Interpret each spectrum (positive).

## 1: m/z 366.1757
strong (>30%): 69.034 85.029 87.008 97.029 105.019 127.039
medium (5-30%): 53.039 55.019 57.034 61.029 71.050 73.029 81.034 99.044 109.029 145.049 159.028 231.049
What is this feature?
C15H28NO9+; most likely C15H24O9 as [M+NH4]+. No structure assigned. (p = 0.99). Energy setting: 27.5.
Annotated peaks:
- 53.039 = C4H5+
- 55.019 = C3H3O+
- 57.034 = C3H5O+
- 61.029 = C2H5O2+
- 69.034 = C4H5O+
- 71.050 = C4H7O+
- 73.029 = C3H5O2+
- 81.034 = C5H5O+
- 85.029 = C4H5O2+
- 87.008 = C3H3O3+
- 97.029 = C5H5O2+
- 99.044 = C5H7O2+
- 105.019 = C3H5O4+
- 109.029 = C6H5O2+
- 127.039 = C6H7O3+
- 145.049 = C6H9O4+
- 159.028 = C6H7O5+
Chance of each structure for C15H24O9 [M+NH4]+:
- CCC=CCCOC1OC(COC(=O)CC(=O)O)C(O)C(O)C1O 43%
- none of these 57%

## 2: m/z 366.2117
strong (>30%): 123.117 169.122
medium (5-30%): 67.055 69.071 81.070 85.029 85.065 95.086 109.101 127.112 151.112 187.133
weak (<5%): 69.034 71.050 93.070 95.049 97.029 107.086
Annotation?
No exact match. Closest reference: [(2S,3R,4S,5S,6R)-3,4,5-trihydroxy-6-(hydroxymethyl)oxan-2-yl] (2E,6E)-8-hydroxy-2,6-dimethylocta-2,6-dienoate, CC(=CCO)CCC=C(C)C(=O)OC1OC(CO)C(O)C(O)C1O ([M+NH4]+ 364.1966), shifted by +2.0157 (+H2). That gives C16H28O8 ([M+NH4]+). The formula is firmer than the structure. Energy setting: 27.5.
Annotated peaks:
- 67.055 = C5H7+
- 69.034 = C4H5O+
- 69.071 = C5H9+
- 71.050 = C4H7O+
- 81.070 = C6H9+
- 85.029 = C4H5O2+
- 85.065 = C5H9O+
- 93.070 = C7H9+
- 95.049 = C6H7O+
- 95.086 = C7H11+
- 97.029 = C5H5O2+
- 107.086 = C8H11+
- 109.101 = C8H13+
- 123.117 = C9H15+
- 151.112 = C10H15O+
- 169.122 = C10H17O2+
- 187.133 = C10H19O3+

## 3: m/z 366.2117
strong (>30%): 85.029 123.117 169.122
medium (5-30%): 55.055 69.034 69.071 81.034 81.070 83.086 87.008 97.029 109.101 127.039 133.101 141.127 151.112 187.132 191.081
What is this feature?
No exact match. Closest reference: [(2S,3R,4S,5S,6R)-3,4,5-trihydroxy-6-(hydroxymethyl)oxan-2-yl] (2E,6E)-8-hydroxy-2,6-dimethylocta-2,6-dienoate, CC(=CCO)CCC=C(C)C(=O)OC1OC(CO)C(O)C(O)C1O ([M+NH4]+ 364.1966), shifted by +2.0157 (+H2). Formula C16H28O8, [M+NH4]+. The scaffold is a hypothesis. Energy setting: 27.5.
Annotated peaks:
- 55.055 = C4H7+
- 69.034 = C4H5O+
- 69.071 = C5H9+
- 81.034 = C5H5O+
- 81.070 = C6H9+
- 83.086 = C6H11+
- 85.029 = C4H5O2+
- 97.029 = C5H5O2+
- 109.101 = C8H13+
- 123.117 = C9H15+
- 127.039 = C6H7O3+
- 133.101 = C10H13+
- 141.127 = C9H17O+
- 151.112 = C10H15O+
- 169.122 = C10H17O2+
- 187.132 = C10H19O3+

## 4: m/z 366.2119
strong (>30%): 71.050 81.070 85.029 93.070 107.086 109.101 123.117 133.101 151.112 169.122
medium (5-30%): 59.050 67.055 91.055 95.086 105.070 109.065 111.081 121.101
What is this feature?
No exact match. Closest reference: 2-[(2E)-4-hydroxy-3,7-dimethylocta-2,6-dienoxy]-6-(hydroxymethyl)oxane-3,4,5-triol, CC(C)=CCC(O)C(C)=CCOC1OC(CO)C(O)C(O)C1O ([M+NH4]+ 350.2173), shifted by +15.9949 (+O). Formula C16H28O8, [M+NH4]+. The link is tentative. Energy setting: 27.5.
Annotated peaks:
- 59.050 = C3H7O+
- 67.055 = C5H7+
- 71.050 = C4H7O+
- 81.070 = C6H9+
- 85.029 = C4H5O2+
- 91.055 = C7H7+
- 93.070 = C7H9+
- 95.086 = C7H11+
- 105.070 = C8H9+
- 107.086 = C8H11+
- 109.065 = C7H9O+
- 109.101 = C8H13+
- 111.081 = C7H11O+
- 123.117 = C9H15+
- 151.112 = C10H15O+
- 169.122 = C10H17O2+

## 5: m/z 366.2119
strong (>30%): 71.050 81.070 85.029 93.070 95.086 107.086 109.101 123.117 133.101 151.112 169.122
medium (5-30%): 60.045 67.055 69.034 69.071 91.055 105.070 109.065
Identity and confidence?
Composition C16H32NO8+; not identified further. (p = 0.99). Energy setting: 27.5.
Annotated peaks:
- 67.055 = C5H7+
- 69.034 = C4H5O+
- 69.071 = C5H9+
- 71.050 = C4H7O+
- 81.070 = C6H9+
- 85.029 = C4H5O2+
- 91.055 = C7H7+
- 93.070 = C7H9+
- 95.086 = C7H11+
- 105.070 = C8H9+
- 107.086 = C8H11+
- 109.065 = C7H9O+
- 109.101 = C8H13+
- 123.117 = C9H15+
- 133.101 = C10H13+
- 151.112 = C10H15O+
- 169.122 = C10H17O2+

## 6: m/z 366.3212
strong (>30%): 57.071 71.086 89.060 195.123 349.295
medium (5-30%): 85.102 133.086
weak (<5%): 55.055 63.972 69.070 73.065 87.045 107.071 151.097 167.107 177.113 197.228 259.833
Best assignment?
C19H44NO5+; most likely C19H40O5 as [M+NH4]+. No structure assigned. Likely class: Organooxygen compounds. (p = 0.99). Energy setting: 27.5.
Annotated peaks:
- 57.071 = C4H9+
- 71.086 = C5H11+
- 85.102 = C6H13+
- 107.071 = C4H11O3+
- 195.123 = C8H19O5+
- 349.295 = C19H41O5+
Chance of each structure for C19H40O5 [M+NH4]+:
- 2-[2-[2-(2-undecoxyethoxy)ethoxy]ethoxy]ethanol, CCCCCCCCCCCOCCOCCOCCOCCO 50%
- 2-[2-[2-[2-(9-methyldecoxy)ethoxy]ethoxy]ethoxy]ethanol, CC(C)CCCCCCCCOCCOCCOCCOCCO 4%
- none of these 46%

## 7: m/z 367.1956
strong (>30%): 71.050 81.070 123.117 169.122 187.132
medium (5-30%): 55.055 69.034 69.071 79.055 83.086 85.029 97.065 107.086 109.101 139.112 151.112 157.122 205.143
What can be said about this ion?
C16H31O9+; most likely C16H30O9 as [M+H]+. No structure assigned. (p = 0.96). Energy setting: 27.5.
Annotated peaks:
- 55.055 = C4H7+
- 69.034 = C4H5O+
- 69.071 = C5H9+
- 71.050 = C4H7O+
- 79.055 = C6H7+
- 81.070 = C6H9+
- 83.086 = C6H11+
- 85.029 = C4H5O2+
- 97.065 = C6H9O+
- 107.086 = C8H11+
- 109.101 = C8H13+
- 123.117 = C9H15+
- 139.112 = C9H15O+
- 151.112 = C10H15O+
- 157.122 = C9H17O2+
- 169.122 = C10H17O2+
- 187.132 = C10H19O3+
- 205.143 = C10H21O4+

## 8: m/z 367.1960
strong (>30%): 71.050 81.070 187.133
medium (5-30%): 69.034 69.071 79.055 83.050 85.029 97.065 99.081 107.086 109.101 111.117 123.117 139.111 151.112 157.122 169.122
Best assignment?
C16H31O9+; most likely C16H30O9 as [M+H]+. No structure assigned. (p = 0.97). Energy setting: 27.5.
Annotated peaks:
- 69.034 = C4H5O+
- 69.071 = C5H9+
- 71.050 = C4H7O+
- 79.055 = C6H7+
- 81.070 = C6H9+
- 83.050 = C5H7O+
- 85.029 = C4H5O2+
- 97.065 = C6H9O+
- 99.081 = C6H11O+
- 107.086 = C8H11+
- 109.101 = C8H13+
- 111.117 = C8H15+
- 123.117 = C9H15+
- 139.111 = C9H15O+
- 151.112 = C10H15O+
- 157.122 = C9H17O2+
- 169.122 = C10H17O2+
- 187.133 = C10H19O3+

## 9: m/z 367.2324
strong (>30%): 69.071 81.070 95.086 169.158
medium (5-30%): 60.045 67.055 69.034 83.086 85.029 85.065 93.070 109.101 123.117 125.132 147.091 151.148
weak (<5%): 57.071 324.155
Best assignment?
Level 3: related to the [M+H]+ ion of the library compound, CC(O)CCC1C(COC2OC(CO)C(O)C(O)C2O)CC(O)CC1(C)C, with -C2H2 (-26.0157 Da). Likely C17H34O8, observed as [M+H]+. The formula is firmer than the structure. Energy setting: 27.5.
Annotated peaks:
- 57.071 = C4H9+
- 67.055 = C5H7+
- 69.034 = C4H5O+
- 69.071 = C5H9+
- 81.070 = C6H9+
- 83.086 = C6H11+
- 85.029 = C4H5O2+
- 85.065 = C5H9O+
- 93.070 = C7H9+
- 95.086 = C7H11+
- 109.101 = C8H13+
- 123.117 = C9H15+
- 125.132 = C9H17+
- 151.148 = C11H19+
- 169.158 = C11H21O+

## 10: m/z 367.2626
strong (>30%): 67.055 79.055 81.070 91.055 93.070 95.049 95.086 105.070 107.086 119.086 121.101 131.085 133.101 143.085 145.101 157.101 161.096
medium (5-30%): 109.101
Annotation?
Composition C25H35O2+; not identified further. Likely class: Prenol lipids. (p = 0.99). Energy setting: 27.5.
Annotated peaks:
- 67.055 = C5H7+
- 79.055 = C6H7+
- 81.070 = C6H9+
- 91.055 = C7H7+
- 93.070 = C7H9+
- 95.049 = C6H7O+
- 95.086 = C7H11+
- 105.070 = C8H9+
- 107.086 = C8H11+
- 109.101 = C8H13+
- 119.086 = C9H11+
- 121.101 = C9H13+
- 131.085 = C10H11+
- 133.101 = C10H13+
- 143.085 = C11H11+
- 145.101 = C11H13+
- 157.101 = C12H13+
- 161.096 = C11H13O+

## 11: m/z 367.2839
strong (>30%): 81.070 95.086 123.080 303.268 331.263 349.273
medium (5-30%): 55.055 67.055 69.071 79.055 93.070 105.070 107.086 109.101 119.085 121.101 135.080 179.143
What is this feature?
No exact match. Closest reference: FA 18:2;O3 ([M+H-H2O]+ 311.2217), shifted by +56.0626 (+C4H8). Ion formula C22H39O4+. Suggests C4H8 more (longer chain). Treat the relationship as a lead only. Energy setting: 27.5.
Annotated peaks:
- 55.055 = C4H7+
- 67.055 = C5H7+
- 69.071 = C5H9+
- 79.055 = C6H7+
- 81.070 = C6H9+
- 93.070 = C7H9+
- 95.086 = C7H11+
- 105.070 = C8H9+
- 107.086 = C8H11+
- 109.101 = C8H13+
- 119.085 = C9H11+
- 121.101 = C9H13+
- 123.080 = C8H11O+
- 135.080 = C9H11O+
- 179.143 = C12H19O+
- 331.263 = C22H35O2+
- 349.273 = C22H37O3+

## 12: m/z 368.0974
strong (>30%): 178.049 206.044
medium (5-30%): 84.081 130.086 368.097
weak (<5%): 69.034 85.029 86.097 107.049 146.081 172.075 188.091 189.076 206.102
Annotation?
Composition C16H18NO9+; not identified further. (p = 1.00). Energy setting: 27.5.
Annotated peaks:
- 84.081 = C5H10N+
- 130.086 = C6H12NO2+
- 178.049 = C9H8NO3+
- 206.044 = C10H8NO4+
- 368.097 = precursor

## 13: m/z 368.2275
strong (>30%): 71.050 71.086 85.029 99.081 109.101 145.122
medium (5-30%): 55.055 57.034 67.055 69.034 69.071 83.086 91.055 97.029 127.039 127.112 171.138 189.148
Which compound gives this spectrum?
C16H34NO8+; most likely C16H30O8 as [M+NH4]+. No structure assigned. (p = 0.98). Energy setting: 27.5.
Annotated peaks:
- 55.055 = C4H7+
- 57.034 = C3H5O+
- 67.055 = C5H7+
- 69.034 = C4H5O+
- 69.071 = C5H9+
- 71.050 = C4H7O+
- 71.086 = C5H11+
- 83.086 = C6H11+
- 85.029 = C4H5O2+
- 91.055 = C7H7+
- 97.029 = C5H5O2+
- 99.081 = C6H11O+
- 109.101 = C8H13+
- 127.039 = C6H7O3+
- 127.112 = C8H15O+
- 145.122 = C8H17O2+
- 171.138 = C10H19O2+
- 189.148 = C10H21O3+

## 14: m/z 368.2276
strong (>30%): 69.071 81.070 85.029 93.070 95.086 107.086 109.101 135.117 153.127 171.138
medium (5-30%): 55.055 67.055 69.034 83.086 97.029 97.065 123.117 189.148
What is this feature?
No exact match. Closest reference: 2-[(2E)-4-hydroxy-3,7-dimethylocta-2,6-dienoxy]-6-(hydroxymethyl)oxane-3,4,5-triol, CC(C)=CCC(O)C(C)=CCOC1OC(CO)C(O)C(O)C1O ([M+NH4]+ 350.2173), shifted by +18.0106 (+H2O). That gives C16H34NO8+. The scaffold is a hypothesis. Energy setting: 27.5.
Annotated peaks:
- 55.055 = C4H7+
- 67.055 = C5H7+
- 69.034 = C4H5O+
- 69.071 = C5H9+
- 81.070 = C6H9+
- 85.029 = C4H5O2+
- 93.070 = C7H9+
- 95.086 = C7H11+
- 97.029 = C5H5O2+
- 97.065 = C6H9O+
- 107.086 = C8H11+
- 109.101 = C8H13+
- 123.117 = C9H15+
- 135.117 = C10H15+
- 153.127 = C10H17O+
- 171.138 = C10H19O2+

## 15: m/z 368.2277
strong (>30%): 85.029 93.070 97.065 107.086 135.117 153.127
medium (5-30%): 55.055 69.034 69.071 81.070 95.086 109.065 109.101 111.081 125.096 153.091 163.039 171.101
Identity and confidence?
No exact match. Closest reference: 2-(hydroxymethyl)-6-(6-hydroxy-6-methyl-3-propan-2-ylcyclohex-3-en-1-yl)oxyoxane-3,4,5-triol, CC(C)C1=CCC(C)(O)C(OC2OC(CO)C(O)C(O)C2O)C1 ([M+NH4]+ 350.2173), shifted by +18.0106 (+H2O). Ion formula C16H34NO8+. Treat the relationship as a lead only. Energy setting: 27.5.
Annotated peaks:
- 55.055 = C4H7+
- 69.034 = C4H5O+
- 69.071 = C5H9+
- 81.070 = C6H9+
- 85.029 = C4H5O2+
- 93.070 = C7H9+
- 95.086 = C7H11+
- 97.065 = C6H9O+
- 107.086 = C8H11+
- 109.065 = C7H9O+
- 109.101 = C8H13+
- 111.081 = C7H11O+
- 125.096 = C8H13O+
- 135.117 = C10H15+
- 153.127 = C10H17O+

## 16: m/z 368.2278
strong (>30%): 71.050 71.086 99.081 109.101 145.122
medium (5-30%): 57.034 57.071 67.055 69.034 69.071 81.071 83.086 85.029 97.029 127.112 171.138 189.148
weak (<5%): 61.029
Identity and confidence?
C16H34NO8+; most likely C16H30O8 as [M+NH4]+. No structure assigned. (p = 0.98). Energy setting: 27.5.
Annotated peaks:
- 57.034 = C3H5O+
- 57.071 = C4H9+
- 61.029 = C2H5O2+
- 67.055 = C5H7+
- 69.034 = C4H5O+
- 69.071 = C5H9+
- 71.050 = C4H7O+
- 71.086 = C5H11+
- 81.071 = C6H9+
- 83.086 = C6H11+
- 85.029 = C4H5O2+
- 97.029 = C5H5O2+
- 99.081 = C6H11O+
- 109.101 = C8H13+
- 127.112 = C8H15O+
- 145.122 = C8H17O2+
- 171.138 = C10H19O2+
- 189.148 = C10H21O3+

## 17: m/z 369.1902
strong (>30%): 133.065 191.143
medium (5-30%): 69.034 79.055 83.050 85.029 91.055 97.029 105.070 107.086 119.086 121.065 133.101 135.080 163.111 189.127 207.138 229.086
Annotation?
Composition C19H29O7+; not identified further. (p = 0.93). Energy setting: 27.5.
Annotated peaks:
- 69.034 = C4H5O+
- 79.055 = C6H7+
- 83.050 = C5H7O+
- 85.029 = C4H5O2+
- 91.055 = C7H7+
- 97.029 = C5H5O2+
- 105.070 = C8H9+
- 107.086 = C8H11+
- 119.086 = C9H11+
- 121.065 = C8H9O+
- 133.065 = C9H9O+
- 133.101 = C10H13+
- 135.080 = C9H11O+
- 163.111 = C11H15O+
- 189.127 = C13H17O+
- 191.143 = C13H19O+
- 207.138 = C13H19O2+

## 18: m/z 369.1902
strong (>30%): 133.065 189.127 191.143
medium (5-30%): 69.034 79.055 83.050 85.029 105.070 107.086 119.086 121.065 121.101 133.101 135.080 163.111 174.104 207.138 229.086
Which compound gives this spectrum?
Composition C19H29O7+; not identified further. (p = 0.93). Energy setting: 27.5.
Annotated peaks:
- 69.034 = C4H5O+
- 79.055 = C6H7+
- 83.050 = C5H7O+
- 85.029 = C4H5O2+
- 105.070 = C8H9+
- 107.086 = C8H11+
- 119.086 = C9H11+
- 121.065 = C8H9O+
- 121.101 = C9H13+
- 133.065 = C9H9O+
- 133.101 = C10H13+
- 135.080 = C9H11O+
- 163.111 = C11H15O+
- 189.127 = C13H17O+
- 191.143 = C13H19O+
- 207.138 = C13H19O2+

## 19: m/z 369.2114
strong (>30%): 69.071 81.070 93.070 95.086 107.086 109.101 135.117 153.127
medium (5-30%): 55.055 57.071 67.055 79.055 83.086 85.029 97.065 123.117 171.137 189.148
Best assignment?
C16H33O9+; most likely C16H32O9 as [M+H]+. No structure assigned. (p = 0.99). Energy setting: 27.5.
Annotated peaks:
- 55.055 = C4H7+
- 57.071 = C4H9+
- 67.055 = C5H7+
- 69.071 = C5H9+
- 79.055 = C6H7+
- 81.070 = C6H9+
- 83.086 = C6H11+
- 85.029 = C4H5O2+
- 93.070 = C7H9+
- 95.086 = C7H11+
- 97.065 = C6H9O+
- 107.086 = C8H11+
- 109.101 = C8H13+
- 123.117 = C9H15+
- 135.117 = C10H15+
- 153.127 = C10H17O+
- 171.137 = C10H19O2+
- 189.148 = C10H21O3+

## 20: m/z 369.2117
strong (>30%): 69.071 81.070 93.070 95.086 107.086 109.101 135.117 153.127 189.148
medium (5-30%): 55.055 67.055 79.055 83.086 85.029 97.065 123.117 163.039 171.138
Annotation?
C16H33O9+; most likely C16H32O9 as [M+H]+. No structure assigned. (p = 0.99). Energy setting: 27.5.
Annotated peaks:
- 55.055 = C4H7+
- 67.055 = C5H7+
- 69.071 = C5H9+
- 79.055 = C6H7+
- 81.070 = C6H9+
- 83.086 = C6H11+
- 85.029 = C4H5O2+
- 93.070 = C7H9+
- 95.086 = C7H11+
- 97.065 = C6H9O+
- 107.086 = C8H11+
- 109.101 = C8H13+
- 123.117 = C9H15+
- 135.117 = C10H15+
- 153.127 = C10H17O+
- 163.039 = C9H7O3+
- 171.138 = C10H19O2+
- 189.148 = C10H21O3+

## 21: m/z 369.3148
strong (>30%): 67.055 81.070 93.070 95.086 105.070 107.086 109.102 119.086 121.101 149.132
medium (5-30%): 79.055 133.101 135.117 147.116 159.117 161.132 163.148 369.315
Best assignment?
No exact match. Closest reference: Protopanaxadiol, CC(C)=CCCC(C)(O)C1CCC2(C)C1C(O)CC1C3(C)CCC(O)C(C)(C)C3CCC12C ([M+H-2H2O]+ 425.3778), shifted by -56.0626 (-C4H8). That gives C26H41O+. The link is tentative. Energy setting: 27.5.
Annotated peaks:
- 67.055 = C5H7+
- 79.055 = C6H7+
- 81.070 = C6H9+
- 93.070 = C7H9+
- 95.086 = C7H11+
- 105.070 = C8H9+
- 107.086 = C8H11+
- 109.102 = C8H13+
- 119.086 = C9H11+
- 121.101 = C9H13+
- 133.101 = C10H13+
- 135.117 = C10H15+
- 147.116 = C11H15+
- 149.132 = C11H17+
- 159.117 = C12H15+
- 161.132 = C12H17+
- 163.148 = C12H19+
- 369.315 = precursor

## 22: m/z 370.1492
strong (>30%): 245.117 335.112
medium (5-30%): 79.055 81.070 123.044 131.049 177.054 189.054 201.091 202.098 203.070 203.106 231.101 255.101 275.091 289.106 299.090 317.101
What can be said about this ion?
C17H24NO8+; most likely C17H20O8 as [M+NH4]+. No structure assigned. (p = 0.97). Energy setting: 27.5.
Annotated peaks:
- 79.055 = C6H7+
- 81.070 = C6H9+
- 123.044 = C7H7O2+
- 131.049 = C9H7O+
- 177.054 = C10H9O3+
- 189.054 = C11H9O3+
- 201.091 = C13H13O2+
- 202.098 = C13H14O2+•
- 203.070 = C12H11O3+
- 203.106 = C13H15O2+
- 231.101 = C14H15O3+
- 245.117 = C15H17O3+
- 255.101 = C16H15O3+
- 275.091 = C15H15O5+
- 335.112 = C17H19O7+

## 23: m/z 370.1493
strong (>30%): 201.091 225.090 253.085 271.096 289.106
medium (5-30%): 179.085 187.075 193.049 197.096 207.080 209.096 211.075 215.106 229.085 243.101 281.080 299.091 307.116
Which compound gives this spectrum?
C17H24NO8+; most likely C17H20O8 as [M+NH4]+. No structure assigned. (p = 0.97). Energy setting: 27.5.
Annotated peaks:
- 179.085 = C14H11+
- 187.075 = C12H11O2+
- 193.049 = C10H9O4+
- 197.096 = C14H13O+
- 201.091 = C13H13O2+
- 207.080 = C15H11O+
- 209.096 = C15H13O+
- 211.075 = C14H11O2+
- 215.106 = C14H15O2+
- 225.090 = C15H13O2+
- 229.085 = C14H13O3+
- 243.101 = C15H15O3+
- 253.085 = C16H13O3+
- 271.096 = C16H15O4+
- 281.080 = C17H13O4+
- 289.106 = C16H17O5+
- 299.091 = C17H15O5+

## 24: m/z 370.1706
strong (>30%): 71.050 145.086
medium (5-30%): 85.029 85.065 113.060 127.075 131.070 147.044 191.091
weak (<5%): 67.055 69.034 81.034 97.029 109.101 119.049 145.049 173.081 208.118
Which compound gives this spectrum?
C14H28NO10+; most likely C14H24O10 as [M+NH4]+. No structure assigned. (p = 0.99). Energy setting: 27.5.
Annotated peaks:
- 71.050 = C4H7O+
- 85.029 = C4H5O2+
- 85.065 = C5H9O+
- 97.029 = C5H5O2+
- 113.060 = C6H9O2+
- 127.075 = C7H11O2+
- 131.070 = C6H11O3+
- 145.086 = C7H13O3+
- 147.044 = C9H7O2+
- 191.091 = C8H15O5+

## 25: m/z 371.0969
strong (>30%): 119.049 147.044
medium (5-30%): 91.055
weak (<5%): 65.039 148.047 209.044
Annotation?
Best ion formula, uncertain: C16H19O10+. (p = 0.79). Energy setting: 27.5.
Annotated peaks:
- 91.055 = C7H7+
- 119.049 = C8H7O+
- 147.044 = C9H7O2+

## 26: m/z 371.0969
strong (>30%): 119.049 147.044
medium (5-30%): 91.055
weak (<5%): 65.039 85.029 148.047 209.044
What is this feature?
Best ion formula, uncertain: C16H19O10+. (p = 0.79). Energy setting: 27.5.
Annotated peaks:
- 91.055 = C7H7+
- 119.049 = C8H7O+
- 147.044 = C9H7O2+

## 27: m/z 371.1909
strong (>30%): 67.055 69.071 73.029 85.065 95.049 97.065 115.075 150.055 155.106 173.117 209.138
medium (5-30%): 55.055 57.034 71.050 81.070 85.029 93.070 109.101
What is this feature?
C15H31O10+; most likely C15H30O10 as [M+H]+. No structure assigned. (p = 0.99). Energy setting: 27.5.
Annotated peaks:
- 55.055 = C4H7+
- 57.034 = C3H5O+
- 67.055 = C5H7+
- 69.071 = C5H9+
- 71.050 = C4H7O+
- 73.029 = C3H5O2+
- 81.070 = C6H9+
- 85.029 = C4H5O2+
- 85.065 = C5H9O+
- 93.070 = C7H9+
- 95.049 = C6H7O+
- 97.065 = C6H9O+
- 109.101 = C8H13+
- 115.075 = C6H11O2+
- 155.106 = C9H15O2+
- 173.117 = C9H17O3+
- 209.138 = C9H21O5+

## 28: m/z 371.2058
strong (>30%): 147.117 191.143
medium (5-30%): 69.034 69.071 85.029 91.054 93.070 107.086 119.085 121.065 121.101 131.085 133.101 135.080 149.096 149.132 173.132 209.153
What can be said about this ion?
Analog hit: icariside B5 | CC1=CC(=O)CC(C)(C)C1(O)CCC(C)OC1OC(CO)C(O)C(O)C1O | [M+H]+ | delta -18.0106 | -H2O. That gives C19H31O7+. The formula is firmer than the structure. Energy setting: 27.5.
Annotated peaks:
- 69.034 = C4H5O+
- 69.071 = C5H9+
- 85.029 = C4H5O2+
- 91.054 = C7H7+
- 93.070 = C7H9+
- 107.086 = C8H11+
- 119.085 = C9H11+
- 121.065 = C8H9O+
- 121.101 = C9H13+
- 131.085 = C10H11+
- 133.101 = C10H13+
- 135.080 = C9H11O+
- 147.117 = C11H15+
- 149.096 = C10H13O+
- 149.132 = C11H17+
- 173.132 = C13H17+
- 191.143 = C13H19O+
- 209.153 = C13H21O2+

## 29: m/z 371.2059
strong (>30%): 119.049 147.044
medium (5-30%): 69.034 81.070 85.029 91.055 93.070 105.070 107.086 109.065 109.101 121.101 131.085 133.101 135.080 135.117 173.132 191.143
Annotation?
Composition C19H31O7+; not identified further. (p = 1.00). Energy setting: 27.5.
Annotated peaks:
- 69.034 = C4H5O+
- 81.070 = C6H9+
- 85.029 = C4H5O2+
- 91.055 = C7H7+
- 93.070 = C7H9+
- 105.070 = C8H9+
- 107.086 = C8H11+
- 109.065 = C7H9O+
- 109.101 = C8H13+
- 119.049 = C8H7O+
- 121.101 = C9H13+
- 131.085 = C10H11+
- 133.101 = C10H13+
- 135.080 = C9H11O+
- 135.117 = C10H15+
- 147.044 = C9H7O2+
- 173.132 = C13H17+
- 191.143 = C13H19O+

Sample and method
Organism listed for the study: Cercis glabra
Mass spectrometer: Q Exactive
Dataset: Reference metabolome of Cercis glabra, several tissues, redundant spectra removed
